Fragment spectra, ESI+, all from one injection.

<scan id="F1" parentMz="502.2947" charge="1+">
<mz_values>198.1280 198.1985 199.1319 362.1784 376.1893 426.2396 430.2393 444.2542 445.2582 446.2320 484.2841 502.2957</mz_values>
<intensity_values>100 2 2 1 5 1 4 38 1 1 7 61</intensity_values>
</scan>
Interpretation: Ion formula C32H40NO4+; adduct and structure open. Likely class: Naphthopyrans. Confidence 1.00. tR 788 s.
Peaks: m/z 198.1280 C14H16N+; m/z 376.1893 C24H26NO3+; m/z 444.2542 C29H34NO3+ loss of C3H6O; m/z 484.2841 C32H38NO3+ loss of H2O; m/z 502.2957 C32H40NO4+ precursor

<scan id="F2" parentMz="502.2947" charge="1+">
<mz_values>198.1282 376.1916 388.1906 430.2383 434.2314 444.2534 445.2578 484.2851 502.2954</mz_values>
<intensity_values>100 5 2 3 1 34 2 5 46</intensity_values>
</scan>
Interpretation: Ion C32H40NO4+, likely [M+H]+ of C32H39NO4; structure open. Likely class: Naphthopyrans. Confidence 0.98. tR 790 s.
Ranked candidates for C32H39NO4 [M+H]+: C=CC(C)(C)c1cccc2[nH]c3c(c12)CC1CCC2(O)C4=CC(=O)C5OC4(CCC2(C)C31C)OC5(C)C: 28%; beta-Aflatrem, C=CC(C)(C)c1ccc2[nH]c3c(c2c1)CC1CCC2(O)C4=CC(=O)C5OC4(CCC2(C)C31C)OC5(C)C: 18%; Paspalitrem A, CC(C)=CCc1ccc2[nH]c3c(c2c1)CC1CCC2(O)C4=CC(=O)C5OC4(CCC2(C)C31C)OC5(C)C: 13%; something else: 41%
Peaks: m/z 198.1282 C14H16N+; m/z 376.1916 C24H26NO3+; m/z 444.2534 C29H34NO3+ loss of C3H6O; m/z 484.2851 C32H38NO3+ loss of H2O; m/z 502.2954 C32H40NO4+ precursor

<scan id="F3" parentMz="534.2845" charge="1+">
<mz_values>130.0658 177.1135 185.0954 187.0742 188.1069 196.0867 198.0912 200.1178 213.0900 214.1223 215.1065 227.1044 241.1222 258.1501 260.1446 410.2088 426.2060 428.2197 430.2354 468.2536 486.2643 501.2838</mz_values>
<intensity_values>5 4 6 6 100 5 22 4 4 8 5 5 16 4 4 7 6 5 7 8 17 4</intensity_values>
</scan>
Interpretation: Unknown. tR 791 s.

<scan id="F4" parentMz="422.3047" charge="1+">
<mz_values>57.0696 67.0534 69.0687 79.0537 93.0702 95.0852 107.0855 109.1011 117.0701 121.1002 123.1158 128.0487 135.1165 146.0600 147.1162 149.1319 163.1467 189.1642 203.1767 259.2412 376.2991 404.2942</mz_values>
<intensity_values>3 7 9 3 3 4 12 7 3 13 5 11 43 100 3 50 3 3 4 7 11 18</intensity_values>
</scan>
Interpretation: Ion formula C28H40NO2+; adduct and structure open. Confidence 0.96. tR 791 s.
Peaks: m/z 67.0534 C5H7+; m/z 95.0852 C7H11+; m/z 107.0855 C8H11+; m/z 109.1011 C8H13+; m/z 121.1002 C9H13+; m/z 123.1158 C9H15+; m/z 128.0487 C9H6N+; m/z 135.1165 C10H15+; m/z 146.0600 C9H8NO+; m/z 149.1319 C11H17+; m/z 259.2412 C19H31+; m/z 376.2991 C27H38N+ loss of CH2O2; m/z 404.2942 C28H38NO+ loss of H2O

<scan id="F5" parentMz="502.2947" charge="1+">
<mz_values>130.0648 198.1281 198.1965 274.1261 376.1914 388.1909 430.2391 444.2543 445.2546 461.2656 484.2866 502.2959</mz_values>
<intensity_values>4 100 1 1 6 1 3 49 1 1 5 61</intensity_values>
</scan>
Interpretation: Ion formula C32H40NO4+; adduct and structure open. Likely class: Naphthopyrans. Confidence 1.00. tR 792 s.
Peaks: m/z 130.0648 C9H8N+; m/z 198.1281 C14H16N+; m/z 376.1914 C24H26NO3+; m/z 444.2543 C29H34NO3+ loss of C3H6O; m/z 502.2959 C32H40NO4+ precursor

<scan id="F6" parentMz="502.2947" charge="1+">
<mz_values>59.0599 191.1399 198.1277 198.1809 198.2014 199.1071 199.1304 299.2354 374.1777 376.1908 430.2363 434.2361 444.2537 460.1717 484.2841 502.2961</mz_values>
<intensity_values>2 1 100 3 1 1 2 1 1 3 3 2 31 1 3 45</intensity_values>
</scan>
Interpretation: Ion C32H40NO4+, likely [M+H]+ of C32H39NO4; structure open. Likely class: Naphthopyrans. Confidence 0.98. tR 793 s.
Ranked candidates for C32H39NO4 [M+H]+: C=CC(C)(C)c1cccc2[nH]c3c(c12)CC1CCC2(O)C4=CC(=O)C5OC4(CCC2(C)C31C)OC5(C)C: 28%; beta-Aflatrem, C=CC(C)(C)c1ccc2[nH]c3c(c2c1)CC1CCC2(O)C4=CC(=O)C5OC4(CCC2(C)C31C)OC5(C)C: 18%; Paspalitrem A, CC(C)=CCc1ccc2[nH]c3c(c2c1)CC1CCC2(O)C4=CC(=O)C5OC4(CCC2(C)C31C)OC5(C)C: 13%; something else: 41%
Peaks: m/z 198.1277 C14H16N+; m/z 444.2537 C29H34NO3+ loss of C3H6O; m/z 502.2961 C32H40NO4+ precursor

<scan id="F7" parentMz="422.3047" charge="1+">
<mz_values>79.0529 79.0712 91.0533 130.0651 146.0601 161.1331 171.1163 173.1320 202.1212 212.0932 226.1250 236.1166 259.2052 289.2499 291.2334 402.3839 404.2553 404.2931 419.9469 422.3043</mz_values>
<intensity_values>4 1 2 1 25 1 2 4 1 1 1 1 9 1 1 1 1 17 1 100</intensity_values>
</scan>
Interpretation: Ion formula C28H40NO2+; adduct and structure open. Confidence 0.97. tR 794 s.
Peaks: m/z 91.0533 C7H7+; m/z 146.0601 C9H8NO+; m/z 161.1331 C12H17+; m/z 171.1163 C13H15+; m/z 173.1320 C13H17+; m/z 259.2052 C18H27O+; m/z 404.2931 C28H38NO+ loss of H2O; m/z 422.3043 C28H40NO2+ precursor

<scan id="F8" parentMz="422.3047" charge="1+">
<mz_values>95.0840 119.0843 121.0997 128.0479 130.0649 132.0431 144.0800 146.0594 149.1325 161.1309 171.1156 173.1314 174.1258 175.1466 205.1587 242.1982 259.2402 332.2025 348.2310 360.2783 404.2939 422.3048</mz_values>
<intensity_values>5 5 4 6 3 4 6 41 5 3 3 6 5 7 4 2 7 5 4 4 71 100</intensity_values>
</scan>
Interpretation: Ion formula C28H40NO2+; adduct and structure open. Confidence 0.97. tR 795 s.
Peaks: m/z 119.0843 C9H11+; m/z 130.0649 C9H8N+; m/z 144.0800 C10H10N+; m/z 146.0594 C9H8NO+; m/z 149.1325 C11H17+; m/z 171.1156 C13H15+; m/z 173.1314 C13H17+; m/z 205.1587 C14H21O+; m/z 259.2402 C19H31+; m/z 348.2310 C24H30NO+ loss of C4H10O; m/z 404.2939 C28H38NO+ loss of H2O; m/z 422.3048 C28H40NO2+ precursor

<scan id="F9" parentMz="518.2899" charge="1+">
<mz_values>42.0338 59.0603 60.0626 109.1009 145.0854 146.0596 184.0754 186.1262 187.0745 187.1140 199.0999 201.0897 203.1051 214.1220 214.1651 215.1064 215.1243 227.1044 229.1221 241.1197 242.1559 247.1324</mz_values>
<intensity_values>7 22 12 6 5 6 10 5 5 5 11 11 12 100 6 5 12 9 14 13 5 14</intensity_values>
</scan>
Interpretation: Ion C32H40NO5+, likely [M+H]+ of C32H39NO5; structure open. Likely class: Naphthopyrans. Confidence 0.91. tR 796 s.
Peaks: m/z 42.0338 C2H4N+; m/z 109.1009 C8H13+; m/z 145.0854 C7H13O3+; m/z 146.0596 C9H8NO+; m/z 184.0754 C12H10NO+; m/z 187.0745 C12H11O2+; m/z 201.0897 C13H13O2+; m/z 214.1220 C14H16NO+; m/z 215.1064 C14H15O2+; m/z 229.1221 C15H17O2+; m/z 247.1324 C15H19O3+

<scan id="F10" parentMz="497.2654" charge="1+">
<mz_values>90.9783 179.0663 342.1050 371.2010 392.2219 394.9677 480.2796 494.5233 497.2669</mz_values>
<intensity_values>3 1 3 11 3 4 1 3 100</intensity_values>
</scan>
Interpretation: Unknown. tR 798 s.

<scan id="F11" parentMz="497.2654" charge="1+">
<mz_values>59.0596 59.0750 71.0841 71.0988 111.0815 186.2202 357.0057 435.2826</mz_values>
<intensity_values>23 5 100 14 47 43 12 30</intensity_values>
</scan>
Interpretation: No annotation. tR 798 s.

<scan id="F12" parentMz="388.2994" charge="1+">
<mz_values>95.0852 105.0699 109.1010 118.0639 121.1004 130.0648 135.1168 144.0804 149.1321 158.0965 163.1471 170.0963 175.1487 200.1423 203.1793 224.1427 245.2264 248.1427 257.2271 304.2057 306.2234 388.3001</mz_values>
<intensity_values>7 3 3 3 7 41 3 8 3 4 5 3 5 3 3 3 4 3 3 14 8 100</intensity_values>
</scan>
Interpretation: Ion formula C28H38N+; adduct and structure open. Confidence 0.98. tR 799 s.
Peaks: m/z 95.0852 C7H11+; m/z 105.0699 C8H9+; m/z 109.1010 C8H13+; m/z 118.0639 C8H8N+; m/z 121.1004 C9H13+; m/z 130.0648 C9H8N+; m/z 135.1168 C10H15+; m/z 144.0804 C10H10N+; m/z 149.1321 C11H17+; m/z 158.0965 C11H12N+; m/z 163.1471 C12H19+; m/z 170.0963 C12H12N+; m/z 175.1487 C13H19+; m/z 200.1423 C14H18N+; m/z 203.1793 C15H23+; m/z 224.1427 C16H18N+; m/z 245.2264 C18H29+; m/z 248.1427 C18H18N+; m/z 257.2271 C19H29+; m/z 304.2057 C22H26N+ loss of C6H12; m/z 388.3001 C28H38N+ precursor

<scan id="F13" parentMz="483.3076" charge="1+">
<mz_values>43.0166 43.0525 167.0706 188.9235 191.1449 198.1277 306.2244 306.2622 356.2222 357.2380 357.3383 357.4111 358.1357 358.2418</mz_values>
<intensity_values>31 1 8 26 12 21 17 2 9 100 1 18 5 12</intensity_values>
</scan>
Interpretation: Not annotated. tR 799 s.

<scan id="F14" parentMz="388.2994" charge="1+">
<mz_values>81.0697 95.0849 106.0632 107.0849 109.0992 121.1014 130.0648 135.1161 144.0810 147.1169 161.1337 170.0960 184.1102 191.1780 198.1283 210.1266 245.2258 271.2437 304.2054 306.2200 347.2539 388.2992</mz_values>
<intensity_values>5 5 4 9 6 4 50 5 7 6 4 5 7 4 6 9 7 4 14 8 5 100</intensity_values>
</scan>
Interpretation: Ion formula C28H38N+; adduct and structure open. Confidence 0.93. tR 800 s.
Peaks: m/z 81.0697 C6H9+; m/z 95.0849 C7H11+; m/z 107.0849 C8H11+; m/z 121.1014 C9H13+; m/z 130.0648 C9H8N+; m/z 135.1161 C10H15+; m/z 144.0810 C10H10N+; m/z 147.1169 C11H15+; m/z 170.0960 C12H12N+; m/z 191.1780 C14H23+; m/z 198.1283 C14H16N+; m/z 210.1266 C15H16N+; m/z 245.2258 C18H29+; m/z 304.2054 C22H26N+ loss of C6H12; m/z 306.2200 C22H28N+ loss of C6H10; m/z 388.2992 C28H38N+ precursor

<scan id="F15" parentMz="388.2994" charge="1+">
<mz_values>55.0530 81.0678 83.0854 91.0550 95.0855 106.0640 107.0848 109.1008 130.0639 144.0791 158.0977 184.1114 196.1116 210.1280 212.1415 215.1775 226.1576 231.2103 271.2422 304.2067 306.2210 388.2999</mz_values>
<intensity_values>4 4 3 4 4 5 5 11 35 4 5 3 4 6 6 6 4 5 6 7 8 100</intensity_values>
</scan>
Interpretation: Ion formula C28H38N+; adduct and structure open. Confidence 0.93. tR 801 s.
Peaks: m/z 83.0854 C6H11+; m/z 91.0550 C7H7+; m/z 95.0855 C7H11+; m/z 106.0640 C7H8N+; m/z 107.0848 C8H11+; m/z 109.1008 C8H13+; m/z 130.0639 C9H8N+; m/z 184.1114 C13H14N+; m/z 196.1116 C14H14N+; m/z 210.1280 C15H16N+; m/z 226.1576 C16H20N+; m/z 231.2103 C17H27+; m/z 271.2422 C20H31+; m/z 304.2067 C22H26N+ loss of C6H12; m/z 306.2210 C22H28N+ loss of C6H10; m/z 388.2999 C28H38N+ precursor

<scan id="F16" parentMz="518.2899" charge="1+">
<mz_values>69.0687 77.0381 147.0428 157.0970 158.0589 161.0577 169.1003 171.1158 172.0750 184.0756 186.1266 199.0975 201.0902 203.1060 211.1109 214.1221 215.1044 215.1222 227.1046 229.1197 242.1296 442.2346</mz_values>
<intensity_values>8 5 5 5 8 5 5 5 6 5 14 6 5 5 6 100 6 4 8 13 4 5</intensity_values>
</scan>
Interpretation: Ion C32H40NO5+, likely [M+H]+ of C32H39NO5; structure open. Likely class: Naphthopyrans. Confidence 0.92. tR 802 s.
Peaks: m/z 77.0381 C6H5+; m/z 147.0428 C9H7O2+; m/z 158.0589 C10H8NO+; m/z 169.1003 C13H13+; m/z 171.1158 C13H15+; m/z 172.0750 C11H10NO+; m/z 184.0756 C12H10NO+; m/z 186.1266 C13H16N+; m/z 201.0902 C13H13O2+; m/z 203.1060 C13H15O2+; m/z 211.1109 C15H15O+; m/z 214.1221 C14H16NO+; m/z 442.2346 C29H32NO3+ loss of C3H8O2

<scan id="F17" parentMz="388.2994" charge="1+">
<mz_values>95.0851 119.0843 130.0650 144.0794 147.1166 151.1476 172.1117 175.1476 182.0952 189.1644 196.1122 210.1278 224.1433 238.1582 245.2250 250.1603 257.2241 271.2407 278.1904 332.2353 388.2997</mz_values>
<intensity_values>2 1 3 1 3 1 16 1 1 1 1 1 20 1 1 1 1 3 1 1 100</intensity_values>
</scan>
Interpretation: Ion formula C28H38N+; adduct and structure open. Confidence 0.93. tR 805 s.
Peaks: m/z 95.0851 C7H11+; m/z 130.0650 C9H8N+; m/z 147.1166 C11H15+; m/z 151.1476 C11H19+; m/z 172.1117 C12H14N+; m/z 224.1433 C16H18N+; m/z 271.2407 C20H31+; m/z 388.2997 C28H38N+ precursor

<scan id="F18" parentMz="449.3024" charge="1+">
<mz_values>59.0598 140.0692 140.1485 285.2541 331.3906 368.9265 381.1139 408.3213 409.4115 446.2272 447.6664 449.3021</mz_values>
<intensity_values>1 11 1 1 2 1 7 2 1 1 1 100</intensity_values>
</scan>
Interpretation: Unknown. tR 806 s.

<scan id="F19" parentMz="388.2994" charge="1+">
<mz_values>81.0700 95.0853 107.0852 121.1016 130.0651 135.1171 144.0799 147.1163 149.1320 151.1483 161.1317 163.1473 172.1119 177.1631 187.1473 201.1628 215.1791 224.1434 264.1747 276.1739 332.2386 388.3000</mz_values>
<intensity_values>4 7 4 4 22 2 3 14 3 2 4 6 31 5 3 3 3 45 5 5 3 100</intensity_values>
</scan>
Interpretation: Ion formula C28H38N+; adduct and structure open. Confidence 0.93. tR 807 s.
Peaks: m/z 81.0700 C6H9+; m/z 95.0853 C7H11+; m/z 107.0852 C8H11+; m/z 121.1016 C9H13+; m/z 130.0651 C9H8N+; m/z 135.1171 C10H15+; m/z 144.0799 C10H10N+; m/z 147.1163 C11H15+; m/z 149.1320 C11H17+; m/z 151.1483 C11H19+; m/z 161.1317 C12H17+; m/z 163.1473 C12H19+; m/z 172.1119 C12H14N+; m/z 177.1631 C13H21+; m/z 187.1473 C14H19+; m/z 201.1628 C15H21+; m/z 215.1791 C16H23+; m/z 224.1434 C16H18N+; m/z 264.1747 C19H22N+; m/z 276.1739 C20H22N+; m/z 388.3000 C28H38N+ precursor

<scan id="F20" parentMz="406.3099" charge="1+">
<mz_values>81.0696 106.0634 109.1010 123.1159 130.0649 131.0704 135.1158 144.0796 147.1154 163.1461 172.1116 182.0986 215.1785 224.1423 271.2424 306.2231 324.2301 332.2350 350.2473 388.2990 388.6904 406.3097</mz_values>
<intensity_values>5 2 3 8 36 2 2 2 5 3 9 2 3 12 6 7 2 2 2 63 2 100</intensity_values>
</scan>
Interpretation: Ion C28H40NO+, likely [M+H]+ of C28H39NO; structure open. Confidence 0.95. tR 807 s.
Ranked candidates for C28H39NO [M+H]+: Nominine, C=C1CCC2(C)C(C)CCC(O)C2(CCC=C(C)C)C1Cc1c[nH]c2ccccc12: 33%; Thiersindole B, CC(C)=C1CCC2(C)C(O)CCC3C(C)(Cc4c[nH]c5ccccc45)C(C)CCC132: 4%; C=C1CCC2C(C)(CCC=C(C)C)C(O)CCC2(C)C1Cc1cc2ccccc2[nH]1: 4%; CC(C)=CC1CC23C(CCC(C)C2(C)CCC(C)C3Cc2c[nH]c3ccccc23)O1 (in silico): 3%; something else: 56%
Peaks: m/z 81.0696 C6H9+; m/z 109.1010 C8H13+; m/z 123.1159 C9H15+; m/z 130.0649 C9H8N+; m/z 172.1116 C12H14N+; m/z 215.1785 C16H23+; m/z 224.1423 C16H18N+; m/z 271.2424 C20H31+; m/z 388.2990 C28H38N+ loss of H2O; m/z 406.3097 C28H40NO+ precursor

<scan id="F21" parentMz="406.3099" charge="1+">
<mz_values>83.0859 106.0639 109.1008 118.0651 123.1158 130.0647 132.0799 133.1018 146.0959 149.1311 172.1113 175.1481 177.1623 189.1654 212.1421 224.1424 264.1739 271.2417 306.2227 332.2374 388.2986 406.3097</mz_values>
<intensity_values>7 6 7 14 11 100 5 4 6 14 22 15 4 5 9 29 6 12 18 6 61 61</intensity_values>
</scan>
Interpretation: Ion C28H40NO+, likely [M+H]+ of C28H39NO; structure open. Confidence 0.93. tR 807 s.
Ranked candidates for C28H39NO [M+H]+: Nominine, C=C1CCC2(C)C(C)CCC(O)C2(CCC=C(C)C)C1Cc1c[nH]c2ccccc12: 33%; Thiersindole B, CC(C)=C1CCC2(C)C(O)CCC3C(C)(Cc4c[nH]c5ccccc45)C(C)CCC132: 4%; C=C1CCC2C(C)(CCC=C(C)C)C(O)CCC2(C)C1Cc1cc2ccccc2[nH]1: 4%; CC(C)=CC1CC23C(CCC(C)C2(C)CCC(C)C3Cc2c[nH]c3ccccc23)O1 (in silico): 3%; something else: 56%
Peaks: m/z 83.0859 C6H11+; m/z 106.0639 C7H8N+; m/z 109.1008 C8H13+; m/z 118.0651 C8H8N+; m/z 123.1158 C9H15+; m/z 130.0647 C9H8N+; m/z 132.0799 C9H10N+; m/z 133.1018 C10H13+; m/z 146.0959 C10H12N+; m/z 172.1113 C12H14N+; m/z 175.1481 C13H19+; m/z 212.1421 C15H18N+; m/z 224.1424 C16H18N+; m/z 264.1739 C19H22N+; m/z 271.2417 C20H31+; m/z 332.2374 C24H30N+ loss of C4H10O; m/z 388.2986 C28H38N+ loss of H2O; m/z 406.3097 C28H40NO+ precursor

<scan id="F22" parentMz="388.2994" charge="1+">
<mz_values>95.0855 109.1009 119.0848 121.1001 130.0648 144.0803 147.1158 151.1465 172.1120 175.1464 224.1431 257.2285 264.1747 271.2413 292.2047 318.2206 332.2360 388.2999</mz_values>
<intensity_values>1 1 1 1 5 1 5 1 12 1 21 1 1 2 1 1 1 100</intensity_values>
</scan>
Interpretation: Ion formula C28H38N+; adduct and structure open. Confidence 0.93. tR 808 s.
Peaks: m/z 95.0855 C7H11+; m/z 109.1009 C8H13+; m/z 130.0648 C9H8N+; m/z 144.0803 C10H10N+; m/z 147.1158 C11H15+; m/z 172.1120 C12H14N+; m/z 224.1431 C16H18N+; m/z 264.1747 C19H22N+; m/z 271.2413 C20H31+; m/z 388.2999 C28H38N+ precursor

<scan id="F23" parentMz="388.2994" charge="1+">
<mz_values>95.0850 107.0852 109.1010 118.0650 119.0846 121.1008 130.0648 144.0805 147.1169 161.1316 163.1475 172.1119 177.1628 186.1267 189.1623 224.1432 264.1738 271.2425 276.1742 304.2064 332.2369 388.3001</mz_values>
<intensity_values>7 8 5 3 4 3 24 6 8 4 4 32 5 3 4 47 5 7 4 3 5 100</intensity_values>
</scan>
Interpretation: Ion formula C28H38N+; adduct and structure open. Confidence 0.93. tR 808 s.
Peaks: m/z 95.0850 C7H11+; m/z 107.0852 C8H11+; m/z 109.1010 C8H13+; m/z 118.0650 C8H8N+; m/z 119.0846 C9H11+; m/z 121.1008 C9H13+; m/z 130.0648 C9H8N+; m/z 144.0805 C10H10N+; m/z 147.1169 C11H15+; m/z 161.1316 C12H17+; m/z 163.1475 C12H19+; m/z 172.1119 C12H14N+; m/z 177.1628 C13H21+; m/z 186.1267 C13H16N+; m/z 224.1432 C16H18N+; m/z 264.1738 C19H22N+; m/z 271.2425 C20H31+; m/z 276.1742 C20H22N+; m/z 304.2064 C22H26N+ loss of C6H12; m/z 332.2369 C24H30N+ loss of C4H8; m/z 388.3001 C28H38N+ precursor

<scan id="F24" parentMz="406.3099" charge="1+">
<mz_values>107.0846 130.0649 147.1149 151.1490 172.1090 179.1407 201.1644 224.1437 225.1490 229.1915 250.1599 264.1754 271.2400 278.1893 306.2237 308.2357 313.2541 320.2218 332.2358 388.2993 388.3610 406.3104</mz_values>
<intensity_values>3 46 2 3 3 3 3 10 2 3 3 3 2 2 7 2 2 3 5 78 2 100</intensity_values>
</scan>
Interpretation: Ion C28H40NO+, likely [M+H]+ of C28H39NO; structure open. Confidence 0.94. tR 808 s.
Ranked candidates for C28H39NO [M+H]+: Nominine, C=C1CCC2(C)C(C)CCC(O)C2(CCC=C(C)C)C1Cc1c[nH]c2ccccc12: 33%; Thiersindole B, CC(C)=C1CCC2(C)C(O)CCC3C(C)(Cc4c[nH]c5ccccc45)C(C)CCC132: 4%; C=C1CCC2C(C)(CCC=C(C)C)C(O)CCC2(C)C1Cc1cc2ccccc2[nH]1: 4%; CC(C)=CC1CC23C(CCC(C)C2(C)CCC(C)C3Cc2c[nH]c3ccccc23)O1 (in silico): 3%; something else: 56%
Peaks: m/z 107.0846 C8H11+; m/z 130.0649 C9H8N+; m/z 224.1437 C16H18N+; m/z 332.2358 C24H30N+ loss of C4H10O; m/z 388.2993 C28H38N+ loss of H2O; m/z 406.3104 C28H40NO+ precursor

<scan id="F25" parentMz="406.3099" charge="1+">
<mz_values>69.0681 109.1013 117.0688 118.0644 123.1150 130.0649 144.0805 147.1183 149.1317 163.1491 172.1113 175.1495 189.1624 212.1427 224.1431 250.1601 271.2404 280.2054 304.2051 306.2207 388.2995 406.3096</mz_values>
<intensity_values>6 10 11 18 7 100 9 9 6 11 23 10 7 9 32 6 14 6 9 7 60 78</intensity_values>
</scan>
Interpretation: Ion C28H40NO+, likely [M+H]+ of C28H39NO; structure open. Confidence 0.91. tR 808 s.
Ranked candidates for C28H39NO [M+H]+: Nominine, C=C1CCC2(C)C(C)CCC(O)C2(CCC=C(C)C)C1Cc1c[nH]c2ccccc12: 32%; Thiersindole B, CC(C)=C1CCC2(C)C(O)CCC3C(C)(Cc4c[nH]c5ccccc45)C(C)CCC132: 4%; C=C1CCC2C(C)(CCC=C(C)C)C(O)CCC2(C)C1Cc1cc2ccccc2[nH]1: 4%; CC(C)=CC1CC23C(CCC(C)C2(C)CCC(C)C3Cc2c[nH]c3ccccc23)O1 (in silico): 3%; something else: 57%
Peaks: m/z 109.1013 C8H13+; m/z 117.0688 C9H9+; m/z 118.0644 C8H8N+; m/z 130.0649 C9H8N+; m/z 144.0805 C10H10N+; m/z 149.1317 C11H17+; m/z 172.1113 C12H14N+; m/z 189.1624 C14H21+; m/z 212.1427 C15H18N+; m/z 224.1431 C16H18N+; m/z 271.2404 C20H31+; m/z 280.2054 C20H26N+; m/z 304.2051 C22H26N+; m/z 306.2207 C22H28N+; m/z 388.2995 C28H38N+ loss of H2O; m/z 406.3096 C28H40NO+ precursor

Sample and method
Source: Aspergillus section Flavi
Mass spectrometer: Agilent Quadrupole Time-of-Flight LC/MS
This injection: material: agar culture plugs; medium: Czapek yeast agar (CYA); extract: isopropanol:ethyl acetate (1:3) with 1% formic acid; time: 7 days
Title: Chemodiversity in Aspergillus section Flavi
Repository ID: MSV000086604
